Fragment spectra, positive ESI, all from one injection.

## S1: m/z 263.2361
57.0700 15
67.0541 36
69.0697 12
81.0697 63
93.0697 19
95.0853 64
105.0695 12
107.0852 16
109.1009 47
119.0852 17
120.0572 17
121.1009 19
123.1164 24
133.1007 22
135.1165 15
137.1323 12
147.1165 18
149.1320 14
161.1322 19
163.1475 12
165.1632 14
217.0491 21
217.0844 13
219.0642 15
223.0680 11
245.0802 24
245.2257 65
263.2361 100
Composition C18H31O+; not identified further. Class: Fatty Acyls. Confidence 1.00. RT = 38 s.
Peak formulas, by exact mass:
263.2361 C18H31O+ precursor
245.2257 C18H29+ (H2O lost)
165.1632 C12H21+ (C6H10O lost)
163.1475 C12H19+
161.1322 C12H17+
149.1320 C11H17+
147.1165 C11H15+
137.1323 C10H17+
135.1165 C10H15+
133.1007 C10H13+
123.1164 C9H15+
121.1009 C9H13+
119.0852 C9H11+
109.1009 C8H13+
107.0852 C8H11+
105.0695 C8H9+
95.0853 C7H11+
93.0697 C7H9+
81.0697 C6H9+
69.0697 C5H9+
67.0541 C5H7+
57.0700 C4H9+

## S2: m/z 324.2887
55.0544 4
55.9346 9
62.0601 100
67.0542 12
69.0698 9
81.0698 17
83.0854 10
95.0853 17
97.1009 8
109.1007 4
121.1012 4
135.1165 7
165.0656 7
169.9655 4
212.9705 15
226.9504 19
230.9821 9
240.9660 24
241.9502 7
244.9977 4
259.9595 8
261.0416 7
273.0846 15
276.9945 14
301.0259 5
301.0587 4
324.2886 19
Lipid: NAE 18:2 (C20H37NO2, [M+H]+). RT = 34 s.
Peak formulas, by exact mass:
324.2886 C20H38NO2+ precursor
135.1165 C10H15+
121.1012 C9H13+
109.1007 C8H13+
97.1009 C7H13+
95.0853 C7H11+
83.0854 C6H11+
81.0698 C6H9+
69.0698 C5H9+
67.0542 C5H7+
62.0601 C2H8NO+
55.0544 C4H7+

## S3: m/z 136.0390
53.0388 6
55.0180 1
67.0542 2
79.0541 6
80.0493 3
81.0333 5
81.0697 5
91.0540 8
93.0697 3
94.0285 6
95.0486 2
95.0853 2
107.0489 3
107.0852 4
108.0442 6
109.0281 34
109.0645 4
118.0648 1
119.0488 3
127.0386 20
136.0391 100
Composition C7H6NO2+; not identified further. Confidence 0.98. RT = 40 s.
Peak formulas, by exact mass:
136.0391 C7H6NO2+ precursor
109.0281 C6H5O2+ (HCN lost)
108.0442 C6H6NO+ (CO lost)
94.0285 C5H4NO+ (C2H2O lost)
81.0333 C5H5O+ (C2HNO lost)
80.0493 C5H6N+ (C2O2 lost)
55.0180 C3H3O+ (C4H3NO lost)
53.0388 C4H5+ (C3HNO2 lost)

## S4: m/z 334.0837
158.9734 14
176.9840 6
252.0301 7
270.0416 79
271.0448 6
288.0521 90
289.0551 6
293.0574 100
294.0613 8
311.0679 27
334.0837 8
No confident match or formula. RT = 40 s

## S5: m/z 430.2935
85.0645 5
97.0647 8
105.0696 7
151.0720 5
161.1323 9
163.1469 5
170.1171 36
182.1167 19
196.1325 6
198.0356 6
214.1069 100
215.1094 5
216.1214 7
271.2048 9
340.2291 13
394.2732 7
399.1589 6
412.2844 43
Level 3: C26H39NO4 | [M+H]+ | CCC(C)c1c(O)c(C(=O)C2C3C(C)CC(C)CC3C=CC2C2(C)OC2C)c(O)n1C or isomer. RT = 34 s.
Peak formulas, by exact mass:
412.2844 C26H38NO3+ (H2O lost)
394.2732 C26H36NO2+ (2 H2O lost)
214.1069 C10H16NO4+
196.1325 C11H18NO2+
182.1167 C10H16NO2+
170.1171 C9H16NO2+
163.1469 C12H19+
161.1323 C12H17+
105.0696 C8H9+
97.0647 C6H9O+

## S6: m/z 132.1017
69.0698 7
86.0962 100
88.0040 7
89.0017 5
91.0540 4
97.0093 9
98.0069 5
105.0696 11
Likely formula C6H13NO2 ([M+H]+, ion C6H14NO2+). Class: Carboxylic acids and derivatives. Confidence 0.97. RT = 39 s.
Chance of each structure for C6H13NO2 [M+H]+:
7% Leucine, CC(C)CC(N)C(=O)O
6% Isoleucine, CCC(C)C(N)C(=O)O
4% Norleucine, CCCCC(N)C(=O)O
83% not listed
Peak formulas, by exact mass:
86.0962 C5H12N+ (CH2O2 lost)
69.0698 C5H9+ (CH5NO2 lost)

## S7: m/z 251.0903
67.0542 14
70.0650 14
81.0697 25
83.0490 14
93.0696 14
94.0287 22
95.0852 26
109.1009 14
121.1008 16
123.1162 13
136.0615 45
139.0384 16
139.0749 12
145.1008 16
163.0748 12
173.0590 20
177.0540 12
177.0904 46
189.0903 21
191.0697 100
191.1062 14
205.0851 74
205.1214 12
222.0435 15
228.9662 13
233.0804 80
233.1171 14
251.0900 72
Ion C13H15O5+; neutral C13H14O5, RDBE 7; structure open. RT = 34 s.
Peak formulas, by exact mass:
251.0900 C13H15O5+ precursor
233.0804 C13H13O4+ (H2O lost)
205.0851 C12H13O3+ (CH2O2 lost)
191.0697 C11H11O3+ (C2H4O2 lost)
189.0903 C12H13O2+ (CH2O3 lost)
177.0904 C11H13O2+ (C2H2O3 lost)
177.0540 C10H9O3+ (C3H6O2 lost)
173.0590 C11H9O2+ (C2H6O3 lost)
163.0748 C10H11O2+ (C3H4O3 lost)
145.1008 C11H13+
139.0749 C8H11O2+
139.0384 C7H7O3+
121.1008 C9H13+
95.0852 C7H11+
93.0696 C7H9+
83.0490 C5H7O+
81.0697 C6H9+
67.0542 C5H7+

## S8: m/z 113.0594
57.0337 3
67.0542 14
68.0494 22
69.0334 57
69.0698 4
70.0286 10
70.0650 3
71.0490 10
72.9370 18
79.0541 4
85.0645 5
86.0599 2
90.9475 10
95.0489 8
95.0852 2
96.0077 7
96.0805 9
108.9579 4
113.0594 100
Composition C6H9O2+; not identified further. Confidence 1.00. RT = 37 s.
Chance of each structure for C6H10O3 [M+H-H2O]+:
14% (Hydroxyethyl)methacrylate, C=C(C)C(=O)OCCO
86% not listed
Peak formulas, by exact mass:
113.0594 C6H9O2+ precursor
95.0489 C6H7O+ (H2O lost)
85.0645 C5H9O+ (CO lost)
71.0490 C4H7O+ (C2H2O lost)
69.0698 C5H9+ (CO2 lost)
69.0334 C4H5O+ (C2H4O lost)
67.0542 C5H7+ (CH2O2 lost)
57.0337 C3H5O+ (C3H4O lost)

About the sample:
Organism or sample type: Alternaria
MS platform: Q Exactive
This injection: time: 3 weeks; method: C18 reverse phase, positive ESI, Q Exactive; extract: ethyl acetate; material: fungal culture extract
Study: Chemical and Genetic Fungal Diversity
MassIVE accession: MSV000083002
